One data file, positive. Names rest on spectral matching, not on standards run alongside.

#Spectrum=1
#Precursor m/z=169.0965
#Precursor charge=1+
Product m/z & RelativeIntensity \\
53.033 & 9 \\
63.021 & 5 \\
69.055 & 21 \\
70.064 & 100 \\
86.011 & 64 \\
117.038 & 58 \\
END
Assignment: Likely formula C8H12N2O2 ([M+H]+, ion C8H13N2O2+). Estimated probability 0.92. It comes off at 0.7 min.
Assigned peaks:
70.064 = C4H8N+
Chance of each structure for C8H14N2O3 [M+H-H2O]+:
Alanyl-proline, CC(N)C(=O)N1CCCC1C(=O)O: 18%
not listed: 82%

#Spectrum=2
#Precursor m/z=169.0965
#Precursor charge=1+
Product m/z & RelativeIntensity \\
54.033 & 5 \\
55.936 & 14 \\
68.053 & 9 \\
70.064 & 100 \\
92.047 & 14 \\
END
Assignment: Likely formula C8H12N2O2 ([M+H]+, ion C8H13N2O2+). Estimated probability 0.92. It comes off at 0.7 min.
Assigned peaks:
70.064 = C4H8N+
54.033 = C3H4N+
Chance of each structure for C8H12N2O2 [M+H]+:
(5-pyrrolidin-2-yl-1,2-oxazol-3-yl)methanol, OCc1cc(C2CCCN2)on1 (in silico): 10%
not listed: 90%

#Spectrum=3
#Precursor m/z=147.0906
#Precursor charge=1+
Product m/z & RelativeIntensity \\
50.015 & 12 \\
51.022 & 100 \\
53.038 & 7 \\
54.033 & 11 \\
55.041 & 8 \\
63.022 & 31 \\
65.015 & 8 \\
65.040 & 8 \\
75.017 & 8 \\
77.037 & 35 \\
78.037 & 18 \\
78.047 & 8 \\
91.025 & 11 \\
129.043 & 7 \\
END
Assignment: Likely formula C9H10N2 ([M+H]+, ion C9H11N2+). Estimated probability 0.78. It comes off at 0.8 min.
Assigned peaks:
77.037 = C6H5+
65.040 = C5H5+
65.015 = C3HN2+
63.022 = C5H3+
54.033 = C3H4N+
53.038 = C4H5+
51.022 = C4H3+
Chance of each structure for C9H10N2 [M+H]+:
Dimethylbenzimidazole, Cc1cc2nc[nH]c2cc1C: 50%
1,3-Dimethylpyrrolo[1,2-a]pyrazine, Cc1cn2cccc2c(C)n1: 6%
3,4-Dimethylpyrrolo[1,2-a]pyrazine, Cc1ncc2cccn2c1C: 5%
not listed: 39%

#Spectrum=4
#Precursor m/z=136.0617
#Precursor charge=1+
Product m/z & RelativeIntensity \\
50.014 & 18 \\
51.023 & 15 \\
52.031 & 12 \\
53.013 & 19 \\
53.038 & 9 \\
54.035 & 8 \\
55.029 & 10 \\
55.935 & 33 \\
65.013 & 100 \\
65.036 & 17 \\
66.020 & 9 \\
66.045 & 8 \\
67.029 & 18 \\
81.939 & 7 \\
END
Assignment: The ion is C5H6N5+. Estimated probability 1.00. It comes off at 0.8 min.
Assigned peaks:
67.029 = C3H3N2+
65.013 = C3HN2+
55.029 = C2H3N2+
54.035 = C3H4N+
53.013 = C2HN2+

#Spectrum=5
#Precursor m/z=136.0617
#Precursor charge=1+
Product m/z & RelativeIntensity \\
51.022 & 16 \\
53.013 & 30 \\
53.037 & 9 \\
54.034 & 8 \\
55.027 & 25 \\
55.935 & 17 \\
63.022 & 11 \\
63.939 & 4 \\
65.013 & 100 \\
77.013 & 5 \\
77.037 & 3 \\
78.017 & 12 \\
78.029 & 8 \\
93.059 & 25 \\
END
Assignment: The ion is C5H6N5+. Estimated probability 0.99. It comes off at 0.8 min.
Assigned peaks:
77.013 = C4HN2+
65.013 = C3HN2+
54.034 = C3H4N+
53.013 = C2HN2+

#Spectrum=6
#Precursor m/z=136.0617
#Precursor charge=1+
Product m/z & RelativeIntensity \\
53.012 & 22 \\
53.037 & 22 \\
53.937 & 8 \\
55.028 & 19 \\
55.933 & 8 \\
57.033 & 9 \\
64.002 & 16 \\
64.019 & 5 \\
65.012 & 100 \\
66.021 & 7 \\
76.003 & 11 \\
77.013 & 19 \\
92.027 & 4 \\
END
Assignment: The ion is C5H6N5+. Estimated probability 1.00. It comes off at 0.8 min.
Assigned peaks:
77.013 = C4HN2+
65.012 = C3HN2+
55.028 = C2H3N2+
53.012 = C2HN2+

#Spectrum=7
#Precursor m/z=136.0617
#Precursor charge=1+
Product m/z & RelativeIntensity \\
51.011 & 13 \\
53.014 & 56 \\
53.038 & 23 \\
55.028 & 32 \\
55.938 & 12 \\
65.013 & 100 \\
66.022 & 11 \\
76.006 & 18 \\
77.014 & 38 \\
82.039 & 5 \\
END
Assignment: The ion is C5H6N5+. Estimated probability 1.00. It comes off at 0.8 min.
Assigned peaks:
82.039 = C3H4N3+
77.014 = C4HN2+
65.013 = C3HN2+
55.028 = C2H3N2+
53.014 = C2HN2+

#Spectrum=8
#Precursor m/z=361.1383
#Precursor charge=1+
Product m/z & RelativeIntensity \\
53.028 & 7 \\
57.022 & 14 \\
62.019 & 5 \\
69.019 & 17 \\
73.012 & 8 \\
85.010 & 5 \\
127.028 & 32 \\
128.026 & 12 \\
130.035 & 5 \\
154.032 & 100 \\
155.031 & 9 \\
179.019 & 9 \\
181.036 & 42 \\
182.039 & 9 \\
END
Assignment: Unknown. It comes off at 1.0 min.

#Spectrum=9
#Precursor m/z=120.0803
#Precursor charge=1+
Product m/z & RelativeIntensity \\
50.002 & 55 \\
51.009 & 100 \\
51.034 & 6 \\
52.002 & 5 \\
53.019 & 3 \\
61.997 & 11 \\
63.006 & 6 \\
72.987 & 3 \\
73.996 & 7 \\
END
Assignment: The ion is C8H10N+. Estimated probability 0.99. It comes off at 1.3 min.
Assigned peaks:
50.002 = C3N+

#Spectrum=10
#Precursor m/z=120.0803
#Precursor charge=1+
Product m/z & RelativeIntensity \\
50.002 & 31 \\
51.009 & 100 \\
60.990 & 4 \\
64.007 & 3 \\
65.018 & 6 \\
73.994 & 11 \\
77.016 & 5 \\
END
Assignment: The ion is C8H10N+. Estimated probability 0.99. It comes off at 1.3 min.
Assigned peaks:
50.002 = C3N+

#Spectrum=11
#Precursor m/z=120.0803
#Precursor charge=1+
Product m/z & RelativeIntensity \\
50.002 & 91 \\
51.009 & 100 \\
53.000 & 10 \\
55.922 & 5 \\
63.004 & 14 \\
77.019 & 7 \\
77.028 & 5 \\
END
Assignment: The ion is C8H10N+. Estimated probability 0.99. It comes off at 1.3 min.
Assigned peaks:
50.002 = C3N+

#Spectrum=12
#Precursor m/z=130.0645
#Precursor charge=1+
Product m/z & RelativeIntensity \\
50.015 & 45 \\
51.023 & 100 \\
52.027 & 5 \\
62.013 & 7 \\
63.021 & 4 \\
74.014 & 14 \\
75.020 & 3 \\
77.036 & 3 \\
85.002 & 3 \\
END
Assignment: [M+H]+, C9H7N, c1ccc2ncccc2c1, Quinoline [level 2] Regioisomers cannot be ruled out by MS2. Belongs to Quinolines and derivatives. It comes off at 1.4 min.
Assigned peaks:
63.021 = C5H3+
51.023 = C4H3+

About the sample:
Source: Antarctic bacteria
Mass spectrometer: Agilent QTOF
This injection: medium: M2
Title: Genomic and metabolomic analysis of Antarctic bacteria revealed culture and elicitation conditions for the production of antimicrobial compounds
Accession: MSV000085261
